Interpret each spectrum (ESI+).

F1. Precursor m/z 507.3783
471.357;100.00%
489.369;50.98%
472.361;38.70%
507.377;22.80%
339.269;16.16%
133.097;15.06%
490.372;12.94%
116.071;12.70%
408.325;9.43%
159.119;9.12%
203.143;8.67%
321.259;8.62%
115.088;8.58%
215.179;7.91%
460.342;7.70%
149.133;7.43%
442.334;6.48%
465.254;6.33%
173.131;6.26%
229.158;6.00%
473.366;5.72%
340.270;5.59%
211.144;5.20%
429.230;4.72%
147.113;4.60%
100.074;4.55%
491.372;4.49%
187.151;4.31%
Ion C29H51N2O5+, likely [M+H]+ of C29H50N2O5; structure open. Likely class: Steroids and steroid derivatives. tR 4.8 min.
Peaks:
100.074 C5H10NO+
116.071 C5H10NO2+
133.097 C5H13N2O2+
147.113 C6H15N2O2+
149.133 C11H17+
173.131 C13H17+
203.143 C14H19O+
211.144 C11H19N2O2+
215.179 C16H23+
229.158 C16H21O+
321.259 C17H37O5+
408.325 C28H42NO+
460.342 C28H46NO4+
471.357 C29H47N2O3+
489.369 C29H49N2O4+
507.377 C29H51N2O5+ precursor
Structure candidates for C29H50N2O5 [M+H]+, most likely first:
CC(CCC(=O)NCCCC(N)C(=O)O)C1CCC2C3CC(O)C4CC(O)CCC4(C)C3CCC12C (in silico) (0.05)
Ornithine-DCA, CC(CCC(=O)NC(CCCN)C(=O)O)C1CCC2C3CCC4CC(O)CCC4(C)C3CC(O)C12C (in silico) (0.03)
CC(CCC(=O)NCCCC(N)C(=O)O)C1CCC2C3CCC4CC(O)CCC4(C)C3CC(O)C12C (in silico) (0.03)
other (0.89)

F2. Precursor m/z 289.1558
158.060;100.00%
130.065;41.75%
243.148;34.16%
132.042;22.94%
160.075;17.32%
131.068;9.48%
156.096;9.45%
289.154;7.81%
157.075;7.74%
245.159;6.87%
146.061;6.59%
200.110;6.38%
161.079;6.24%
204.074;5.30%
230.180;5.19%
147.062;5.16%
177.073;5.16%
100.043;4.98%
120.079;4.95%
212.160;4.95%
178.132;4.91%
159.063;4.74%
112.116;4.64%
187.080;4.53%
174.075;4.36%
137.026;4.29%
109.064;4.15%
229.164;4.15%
Ion C16H21N2O3+, likely [M+H]+ of C16H20N2O3; structure open. Likely class: Carboxylic acids and derivatives. tR 2.9 min.
Peaks:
109.064 C7H9O+
120.079 C8H10N+
130.065 C9H8N+
157.075 C10H9N2+
158.060 C10H8NO+
160.075 C10H10NO+
243.148 C15H19N2O+
289.154 C16H21N2O3+ precursor
Structure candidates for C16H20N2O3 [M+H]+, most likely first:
CC(C)CC1NC(C(=O)O)CC12C(=O)Nc1ccccc12 (in silico) (0.18)
other (0.82)

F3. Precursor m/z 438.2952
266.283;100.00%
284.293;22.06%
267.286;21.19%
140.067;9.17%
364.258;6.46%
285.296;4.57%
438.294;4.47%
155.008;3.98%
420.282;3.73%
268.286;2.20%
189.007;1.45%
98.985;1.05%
Tentative: LPE O-16:1 (C21H44NO6P, [M+H]+). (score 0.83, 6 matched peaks). tR 6.6 min.
Peaks:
266.283 C18H36N+
284.293 C18H38NO+
364.258 C18H39NO4P+
420.282 C21H43NO5P+
438.294 C21H45NO6P+ precursor

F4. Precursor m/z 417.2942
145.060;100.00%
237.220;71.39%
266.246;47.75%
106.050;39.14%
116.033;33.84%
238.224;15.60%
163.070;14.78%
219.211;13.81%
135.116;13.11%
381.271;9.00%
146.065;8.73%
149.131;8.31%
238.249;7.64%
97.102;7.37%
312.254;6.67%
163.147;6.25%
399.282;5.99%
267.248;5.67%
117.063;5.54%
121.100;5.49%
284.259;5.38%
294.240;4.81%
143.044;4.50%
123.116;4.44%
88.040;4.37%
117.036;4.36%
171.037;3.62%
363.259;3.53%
Ion C21H41N2O6+, likely [M+H]+ of C21H40N2O6; structure open. tR 6.3 min.
Peaks:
88.040 C3H6NO2+
97.102 C7H13+
106.050 C3H8NO3+
116.033 C4H6NO3+
121.100 C9H13+
123.116 C9H15+
135.116 C10H15+
143.044 C5H7N2O3+
145.060 C5H9N2O3+
149.131 C11H17+
163.070 C5H11N2O4+
163.147 C12H19+
219.211 C16H27+
237.220 C16H29O+
266.246 C17H32NO+
284.259 C17H34NO2+
294.240 C18H32NO2+
312.254 C18H34NO3+
381.271 C21H37N2O4+
399.282 C21H39N2O5+
Structure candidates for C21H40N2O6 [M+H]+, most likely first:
CCCCCCCCCCCCCC(O)CC(=O)NCC(=O)NC(CO)C(=O)O (in silico) (0.18)
CC(C)CCCCCCCCCCC(O)CC(=O)NCC(=O)NC(CO)C(=O)O (in silico) (0.04)
other (0.78)

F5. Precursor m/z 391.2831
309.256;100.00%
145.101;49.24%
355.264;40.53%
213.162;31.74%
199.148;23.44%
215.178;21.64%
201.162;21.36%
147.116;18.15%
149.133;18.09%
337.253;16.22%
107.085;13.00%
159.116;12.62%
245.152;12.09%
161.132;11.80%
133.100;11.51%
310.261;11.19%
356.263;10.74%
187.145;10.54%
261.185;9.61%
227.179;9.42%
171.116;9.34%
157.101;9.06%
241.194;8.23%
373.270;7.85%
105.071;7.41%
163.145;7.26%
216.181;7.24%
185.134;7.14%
Putatively 12-Ketolithocholic acid (C24H38O4, [M+H]+): CC(CCC(=O)O)C1CCC2C3CCC4CC(O)CCC4(C)C3CC(=O)C12C No standard was run, so an isomer is possible. Compound class: Lipids and lipid-like molecules / Steroids and steroid derivatives. tR 5.7 min.
Peaks:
105.071 C8H9+
107.085 C8H11+
133.100 C10H13+
145.101 C11H13+
147.116 C11H15+
149.133 C11H17+
157.101 C12H13+
159.116 C12H15+
161.132 C12H17+
171.116 C13H15+
199.148 C15H19+
201.162 C15H21+
213.162 C16H21+
215.178 C16H23+
227.179 C17H23+
241.194 C18H25+
245.152 C16H21O2+
309.256 C23H33+
337.253 C24H33O+
355.264 C24H35O2+
373.270 C24H37O3+

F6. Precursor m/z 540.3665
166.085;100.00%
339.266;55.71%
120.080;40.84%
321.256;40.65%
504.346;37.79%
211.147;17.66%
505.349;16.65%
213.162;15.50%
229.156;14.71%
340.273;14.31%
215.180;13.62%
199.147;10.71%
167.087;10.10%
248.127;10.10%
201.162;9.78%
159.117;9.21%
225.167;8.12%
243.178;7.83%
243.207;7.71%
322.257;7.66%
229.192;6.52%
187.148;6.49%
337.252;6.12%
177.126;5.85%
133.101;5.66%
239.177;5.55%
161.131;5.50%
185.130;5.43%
Phe-DCA, C33H49NO5, [M+H]+, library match (level 2). SMILES CC(CCC(=O)NC(Cc1ccccc1)C(=O)O)C1CCC2C3CCC4CC(O)CCC4(C)C3CC(O)C12C Ambiguous: Phenylalanine conjugated chenodeoxycholic acid (CC(CCC(=O)NC(Cc1ccccc1)C(=O)O)C1CCC2C3C(O)CC4CC(O)CCC4(C)C3CCC12C) fits too. tR 6.3 min.
Peaks:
120.080 C8H10N+
133.101 C10H13+
159.117 C12H15+
161.131 C12H17+
166.085 C9H12NO2+
177.126 C12H17O+
185.130 C14H17+
187.148 C14H19+
199.147 C15H19+
201.162 C15H21+
211.147 C16H19+
213.162 C16H21+
215.180 C16H23+
229.156 C16H21O+
229.192 C17H25+
239.177 C18H23+
248.127 C14H18NO3+
321.256 C24H33+
339.266 C24H35O+
504.346 C33H46NO3+

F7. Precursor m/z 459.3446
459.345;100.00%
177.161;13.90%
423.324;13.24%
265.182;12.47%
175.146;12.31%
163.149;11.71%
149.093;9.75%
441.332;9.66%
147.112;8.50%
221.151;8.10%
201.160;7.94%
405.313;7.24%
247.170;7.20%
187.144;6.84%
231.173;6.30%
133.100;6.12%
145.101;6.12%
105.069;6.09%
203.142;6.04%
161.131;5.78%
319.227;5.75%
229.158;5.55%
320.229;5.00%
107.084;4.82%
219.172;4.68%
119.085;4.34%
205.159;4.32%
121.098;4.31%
The ion is C29H47O4+. tR 5.8 min.
Peaks:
105.069 C8H9+
107.084 C8H11+
119.085 C9H11+
133.100 C10H13+
145.101 C11H13+
161.131 C12H17+
175.146 C13H19+
177.161 C13H21+
203.142 C14H19O+
205.159 C14H21O+
219.172 C15H23O+
221.151 C14H21O2+
229.158 C16H21O+
231.173 C16H23O+
247.170 C16H23O2+
319.227 C20H31O3+
405.313 C29H41O+
423.324 C29H43O2+
441.332 C29H45O3+
459.345 C29H47O4+ precursor

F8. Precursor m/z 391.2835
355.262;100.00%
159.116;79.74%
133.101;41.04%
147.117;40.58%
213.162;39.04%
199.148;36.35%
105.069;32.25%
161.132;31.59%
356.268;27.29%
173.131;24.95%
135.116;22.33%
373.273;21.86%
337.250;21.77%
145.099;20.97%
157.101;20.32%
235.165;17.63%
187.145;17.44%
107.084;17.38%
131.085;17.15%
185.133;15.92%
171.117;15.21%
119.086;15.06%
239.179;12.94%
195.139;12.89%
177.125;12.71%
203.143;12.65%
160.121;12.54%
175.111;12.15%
Ion C24H39O4+, likely [M+H]+ of C24H38O4; structure open. Likely class: Steroids and steroid derivatives. tR 5.0 min.
Peaks:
105.069 C8H9+
107.084 C8H11+
119.086 C9H11+
131.085 C10H11+
133.101 C10H13+
135.116 C10H15+
145.099 C11H13+
147.117 C11H15+
157.101 C12H13+
159.116 C12H15+
161.132 C12H17+
171.117 C13H15+
173.131 C13H17+
175.111 C12H15O+
177.125 C12H17O+
199.148 C15H19+
203.143 C14H19O+
213.162 C16H21+
337.250 C24H33O+
355.262 C24H35O2+
373.273 C24H37O3+
Structure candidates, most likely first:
CC(CCC(=O)O)C1CCC2C3CC(=O)C4CC(O)CCC4(C)C3CCC12C as [M+H]+ (0.16)
3beta,7beta-Dihydroxychol-5-en-24-oic Acid, CC(CCC(=O)O)C1CCC2C3C(O)C=C4CC(O)CCC4(C)C3CCC12C as [M+H]+ (0.06)
Muricholic acid, CC(CCC(=O)O)C1CCC2C3C(O)C(O)C4CC(O)CCC4(C)C3CCC12C as [M+H-H2O]+ (0.04)
12alpha-hydroxy-3-oxo-5beta-cholan-24-oate, CC(CCC(=O)O)C1CCC2C3CCC4CC(=O)CCC4(C)C3CC(O)C12C as [M+H]+ (0.04)
other (0.70)

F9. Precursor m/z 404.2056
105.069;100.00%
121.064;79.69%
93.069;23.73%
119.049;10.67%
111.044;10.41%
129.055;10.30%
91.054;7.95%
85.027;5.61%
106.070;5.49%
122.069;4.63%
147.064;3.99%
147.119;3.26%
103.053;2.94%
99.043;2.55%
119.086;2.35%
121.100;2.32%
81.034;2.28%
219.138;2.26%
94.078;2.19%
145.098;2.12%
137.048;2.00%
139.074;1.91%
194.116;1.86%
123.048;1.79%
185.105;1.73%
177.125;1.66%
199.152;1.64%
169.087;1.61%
Ion C22H30NO6+, likely [M+NH4]+ of C22H26O6; structure open. tR 5.3 min.
Peaks:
85.027 C4H5O2+
91.054 C7H7+
93.069 C7H9+
105.069 C8H9+
111.044 C6H7O2+
119.049 C8H7O+
121.064 C8H9O+
129.055 C6H9O3+
Structure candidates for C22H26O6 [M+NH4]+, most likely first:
Cc1ccc(C2OC3COC(c4ccc(C)cc4)OC3C(C(O)CO)O2)cc1 (0.47)
Cc1ccc(C2OCC(C(O)C(O)C3COC(c4ccc(C)cc4)O3)O2)cc1 (0.09)
Cc1ccccc1C1OC2COC(c3ccccc3C)OC2C(C(O)CO)O1 (0.04)
Cc1ccc(C2OCC(C3OC(c4ccc(C)cc4)OC3C(O)CO)O2)cc1 (0.03)
other (0.37)

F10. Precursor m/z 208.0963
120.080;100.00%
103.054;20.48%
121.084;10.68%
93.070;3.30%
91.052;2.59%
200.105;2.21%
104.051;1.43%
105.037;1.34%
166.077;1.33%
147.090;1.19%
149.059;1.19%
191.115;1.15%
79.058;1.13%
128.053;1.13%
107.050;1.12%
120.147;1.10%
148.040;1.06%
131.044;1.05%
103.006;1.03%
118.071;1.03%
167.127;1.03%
[M+H]+ of N-acetylphenylalanine (C11H13NO3); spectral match. CC(=O)NC(Cc1ccccc1)C(=O)O. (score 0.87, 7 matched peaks). tR 2.8 min.
Peaks:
91.052 C7H7+ benzyl/tropylium
93.070 C7H9+ from *Cc1ccccc1
103.054 C8H7+
120.080 C8H10N+ phenylalanine immonium
149.059 C9H9O2+ from *C(Cc1ccccc1)C(=O)O

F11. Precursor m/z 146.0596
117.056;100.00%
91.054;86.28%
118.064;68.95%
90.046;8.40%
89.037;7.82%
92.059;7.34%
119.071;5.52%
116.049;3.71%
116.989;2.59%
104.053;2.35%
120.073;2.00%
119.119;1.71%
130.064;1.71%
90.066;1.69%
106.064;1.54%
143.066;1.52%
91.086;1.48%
The ion is C9H8NO+. tR 3.1 min.
Peaks:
89.037 C7H5+
91.054 C7H7+
118.064 C8H8N+

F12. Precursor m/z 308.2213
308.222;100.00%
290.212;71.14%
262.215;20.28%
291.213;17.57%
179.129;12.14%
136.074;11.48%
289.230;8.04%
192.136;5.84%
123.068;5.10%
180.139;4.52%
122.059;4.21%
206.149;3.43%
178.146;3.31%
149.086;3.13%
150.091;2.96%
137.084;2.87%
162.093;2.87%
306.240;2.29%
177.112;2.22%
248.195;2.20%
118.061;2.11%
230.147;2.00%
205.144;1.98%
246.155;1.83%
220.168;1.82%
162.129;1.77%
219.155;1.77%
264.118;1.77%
Ion C18H30NO3+, likely [M+H]+ of C18H29NO3; structure open. tR 4.2 min.
Peaks:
122.059 C7H8NO+
136.074 C8H10NO+
150.091 C9H12NO+
192.136 C12H18NO+
262.215 C17H28NO+
290.212 C18H28NO2+
308.222 C18H30NO3+ precursor

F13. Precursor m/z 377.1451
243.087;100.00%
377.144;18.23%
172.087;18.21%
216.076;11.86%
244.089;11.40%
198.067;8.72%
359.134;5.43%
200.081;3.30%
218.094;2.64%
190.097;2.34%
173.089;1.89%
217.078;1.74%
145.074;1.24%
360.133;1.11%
[M+H]+, C17H20N4O6, Cc1cc2nc3c(O)nc(=O)nc-3n(CC(O)C(O)C(O)CO)c2cc1C, Riboflavin [level 2]. Belongs to Pteridines and derivatives. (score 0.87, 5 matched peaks). tR 2.8 min.
Peaks:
172.087 C10H10N3+
200.081 C11H10N3O+
359.134 C17H19N4O5+
377.144 C17H21N4O6+ precursor

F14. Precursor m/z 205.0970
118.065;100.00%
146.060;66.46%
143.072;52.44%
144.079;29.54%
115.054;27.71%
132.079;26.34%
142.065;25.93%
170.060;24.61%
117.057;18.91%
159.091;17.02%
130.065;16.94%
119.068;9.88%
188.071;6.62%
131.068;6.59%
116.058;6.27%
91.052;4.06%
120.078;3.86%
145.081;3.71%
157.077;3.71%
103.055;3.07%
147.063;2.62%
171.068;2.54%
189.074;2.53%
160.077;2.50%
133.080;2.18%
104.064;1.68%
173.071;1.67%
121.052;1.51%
C11H12N2O2, seen as [M+H]+. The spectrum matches Tryptophan, NC(Cc1c[nH]c2ccccc12)C(=O)O (MSI level 2). Stereochemistry is not determined. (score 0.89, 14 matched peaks). tR 0.9 min.
Peaks:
115.054 C9H7+
118.065 C8H8N+ from *c1c[nH]c2ccccc12
130.065 C9H8N+ indolylmethyl (quinolinium)
132.079 C9H10N+ from *Cc1c[nH]c2ccccc12
142.065 C10H8N+
144.079 C10H10N+
146.060 C9H8NO+
159.091 C10H11N2+ tryptophan immonium
170.060 C11H8NO+
188.071 C11H10NO2+

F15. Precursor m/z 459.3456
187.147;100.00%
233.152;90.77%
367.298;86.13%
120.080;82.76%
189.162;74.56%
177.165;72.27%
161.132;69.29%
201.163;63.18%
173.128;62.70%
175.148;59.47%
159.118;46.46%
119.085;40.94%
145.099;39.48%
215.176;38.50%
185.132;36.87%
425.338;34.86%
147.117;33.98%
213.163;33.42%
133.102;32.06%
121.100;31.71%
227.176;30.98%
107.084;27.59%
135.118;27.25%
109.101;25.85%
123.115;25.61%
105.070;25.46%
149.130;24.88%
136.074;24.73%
Ion C29H47O4+; neutral C29H46O4, RDBE 7; structure open. tR 6.1 min.
Peaks:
105.070 C8H9+
107.084 C8H11+
109.101 C8H13+
119.085 C9H11+
121.100 C9H13+
123.115 C9H15+
133.102 C10H13+
147.117 C11H15+
161.132 C12H17+
175.148 C13H19+
185.132 C14H17+
187.147 C14H19+
189.162 C14H21+
201.163 C15H21+
213.163 C16H21+
233.152 C15H21O2+
367.298 C26H39O+

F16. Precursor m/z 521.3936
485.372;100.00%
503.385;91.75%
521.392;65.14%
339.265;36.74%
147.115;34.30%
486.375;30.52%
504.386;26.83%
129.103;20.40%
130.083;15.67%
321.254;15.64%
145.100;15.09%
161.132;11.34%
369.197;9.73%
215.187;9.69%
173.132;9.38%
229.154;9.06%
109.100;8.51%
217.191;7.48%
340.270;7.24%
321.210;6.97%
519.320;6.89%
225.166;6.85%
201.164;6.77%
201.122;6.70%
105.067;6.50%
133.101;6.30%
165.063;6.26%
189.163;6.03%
[M+H]+ of C30H52N2O5. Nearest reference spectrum Lys-DCA, CC(CCC(=O)NC(CCCCN)C(=O)O)C1CCC2C3CCC4CC(O)CCC4(C)C3CC(O)C12C; the fit is partial, so an isomer is as likely. Alternative with the same formula: Lys-CDCA (CC(CCC(=O)NC(CCCCN)C(=O)O)C1CCC2C3C(O)CC4CC(O)CCC4(C)C3CCC12C). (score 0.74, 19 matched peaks). tR 4.8 min.
Peaks:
109.100 C8H13+
129.103 C6H13N2O+
133.101 C10H13+
147.115 C11H15+
161.132 C12H17+
201.164 C15H21+
485.372 C30H49N2O3+
503.385 C30H51N2O4+
521.392 C30H53N2O5+ precursor

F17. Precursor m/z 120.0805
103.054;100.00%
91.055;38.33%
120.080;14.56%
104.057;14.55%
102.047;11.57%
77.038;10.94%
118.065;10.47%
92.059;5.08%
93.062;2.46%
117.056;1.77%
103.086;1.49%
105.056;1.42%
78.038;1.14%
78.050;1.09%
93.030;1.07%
The ion is C8H10N+. tR 0.5 min.
Peaks:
77.038 C6H5+
91.055 C7H7+
103.054 C8H7+
120.080 C8H10N+ precursor

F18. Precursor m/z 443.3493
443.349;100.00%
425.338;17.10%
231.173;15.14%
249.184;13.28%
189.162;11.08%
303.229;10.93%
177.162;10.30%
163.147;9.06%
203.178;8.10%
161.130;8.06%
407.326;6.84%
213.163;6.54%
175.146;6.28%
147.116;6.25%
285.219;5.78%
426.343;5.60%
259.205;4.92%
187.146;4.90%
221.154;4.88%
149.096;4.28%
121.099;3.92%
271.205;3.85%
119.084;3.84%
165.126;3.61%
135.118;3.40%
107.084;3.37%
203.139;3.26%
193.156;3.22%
Ion C29H47O3+, likely [M+H]+ of C29H46O3; structure open. tR 6.6 min.
Peaks:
107.084 C8H11+
119.084 C9H11+
121.099 C9H13+
147.116 C11H15+
149.096 C10H13O+
161.130 C12H17+
163.147 C12H19+
165.126 C11H17O+
175.146 C13H19+
177.162 C13H21+
187.146 C14H19+
189.162 C14H21+
193.156 C13H21O+
203.178 C15H23+
213.163 C16H21+
221.154 C14H21O2+
231.173 C16H23O+
249.184 C16H25O2+
259.205 C18H27O+
271.205 C19H27O+
285.219 C20H29O+
303.229 C20H31O2+
407.326 C29H43O+
425.338 C29H45O2+
443.349 C29H47O3+ precursor

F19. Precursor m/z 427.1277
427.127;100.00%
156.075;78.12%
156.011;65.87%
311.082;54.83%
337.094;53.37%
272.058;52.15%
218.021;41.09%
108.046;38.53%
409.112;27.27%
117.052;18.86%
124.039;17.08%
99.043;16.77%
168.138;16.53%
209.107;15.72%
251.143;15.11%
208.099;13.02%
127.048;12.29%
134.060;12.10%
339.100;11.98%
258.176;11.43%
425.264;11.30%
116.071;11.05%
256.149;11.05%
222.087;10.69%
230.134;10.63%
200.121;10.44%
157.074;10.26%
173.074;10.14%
Ion C17H23N4O7S+, likely [M+H]+ of C17H22N4O7S; structure open. Likely class: Benzene and substituted derivatives. tR 3.6 min.
Peaks:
99.043 C5H7O2+
116.071 C5H10NO2+
124.039 C6H6NO2+
127.048 C5H7N2O2+
134.060 C8H8NO+
156.011 C6H6NO2S+
156.075 C6H10N3O2+
157.074 C10H9N2+
168.138 C10H18NO+
173.074 C7H13N2OS+
200.121 C9H18N3S+
208.099 C8H18NO3S+
218.021 C6H8N3O4S+
222.087 C10H12N3O3+
272.058 C11H14NO5S+
311.082 C12H15N4O4S+
427.127 C17H23N4O7S+ precursor

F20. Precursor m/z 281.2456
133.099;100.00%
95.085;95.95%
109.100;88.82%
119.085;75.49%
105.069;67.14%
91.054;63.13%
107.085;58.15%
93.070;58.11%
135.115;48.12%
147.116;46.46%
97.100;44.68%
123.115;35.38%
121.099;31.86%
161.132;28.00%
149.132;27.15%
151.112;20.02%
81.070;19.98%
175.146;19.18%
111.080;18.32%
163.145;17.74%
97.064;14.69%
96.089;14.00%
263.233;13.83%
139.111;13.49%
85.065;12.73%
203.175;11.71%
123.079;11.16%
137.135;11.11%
The ion is C18H33O2+. Likely class: Fatty Acyls. tR 6.6 min.
Peaks:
81.070 C6H9+
85.065 C5H9O+
91.054 C7H7+
93.070 C7H9+
95.085 C7H11+
97.064 C6H9O+
97.100 C7H13+
105.069 C8H9+
107.085 C8H11+
109.100 C8H13+
111.080 C7H11O+
119.085 C9H11+
121.099 C9H13+
123.079 C8H11O+
123.115 C9H15+
133.099 C10H13+
135.115 C10H15+
139.111 C9H15O+
147.116 C11H15+
149.132 C11H17+
151.112 C10H15O+

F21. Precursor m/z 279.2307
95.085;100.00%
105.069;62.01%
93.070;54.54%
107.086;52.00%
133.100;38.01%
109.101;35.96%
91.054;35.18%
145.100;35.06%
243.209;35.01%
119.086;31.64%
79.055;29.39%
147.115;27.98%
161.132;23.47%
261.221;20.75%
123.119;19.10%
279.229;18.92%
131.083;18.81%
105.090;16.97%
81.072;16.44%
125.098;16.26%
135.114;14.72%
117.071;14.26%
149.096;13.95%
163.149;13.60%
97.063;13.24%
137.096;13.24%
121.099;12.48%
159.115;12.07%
The ion is C18H31O2+. tR 5.6 min.
Peaks:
79.055 C6H7+
91.054 C7H7+
93.070 C7H9+
95.085 C7H11+
105.069 C8H9+
105.090 C5H13O2+
107.086 C8H11+
109.101 C8H13+
117.071 C9H9+
119.086 C9H11+
133.100 C10H13+
137.096 C9H13O+
145.100 C11H13+
147.115 C11H15+
149.096 C10H13O+
161.132 C12H17+
163.149 C12H19+
243.209 C18H27+
261.221 C18H29O+
279.229 C18H31O2+ precursor

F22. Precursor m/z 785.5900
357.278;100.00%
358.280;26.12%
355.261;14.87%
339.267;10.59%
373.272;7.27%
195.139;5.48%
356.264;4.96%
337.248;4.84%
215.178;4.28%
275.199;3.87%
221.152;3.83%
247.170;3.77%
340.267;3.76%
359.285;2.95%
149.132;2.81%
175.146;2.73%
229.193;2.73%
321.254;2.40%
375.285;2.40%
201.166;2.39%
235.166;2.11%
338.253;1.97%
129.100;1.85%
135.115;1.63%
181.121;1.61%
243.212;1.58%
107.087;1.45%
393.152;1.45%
The ion is C48H81O8+. tR 6.0 min.
Peaks:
215.178 C16H23+
337.248 C24H33O+
339.267 C24H35O+
355.261 C24H35O2+
357.278 C24H37O2+
373.272 C24H37O3+
Structure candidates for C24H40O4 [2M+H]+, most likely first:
Deoxycholic acid, CC(CCC(=O)O)C1CCC2C3CCC4CC(O)CCC4(C)C3CC(O)C12C (0.30)
ChenoDeoxyCholic acid, CC(CCC(=O)O)C1CCC2C3C(O)CC4CC(O)CCC4(C)C3CCC12C (0.13)
Hyodeoxycholic acid, CC(CCC(=O)O)C1CCC2C3CC(O)C4CC(O)CCC4(C)C3CCC12C (0.05)
CC(CCC(=O)O)C1CCC2C3CCC4CC(O)CCC4(C)C3C(O)CC12C (0.04)
1beta,3alpha-Dihydroxy-5beta-cholan-24-oic Acid, CC(CCC(=O)O)C1CCC2C3CCC4CC(O)CC(O)C4(C)C3CCC12C (0.03)
other (0.45)

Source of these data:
Source: Mus musculus
MS platform: impact
This injection: method: C18 RP-UHPLC, Bruker Maxis Impact, positive ESI; health: healthy; extract: methanol-water (1:1); material: caecum tissue
Dataset: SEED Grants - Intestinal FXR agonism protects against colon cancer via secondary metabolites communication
Tags: SEED Grants, Mouse, GNPS, Metabolomics
MassIVE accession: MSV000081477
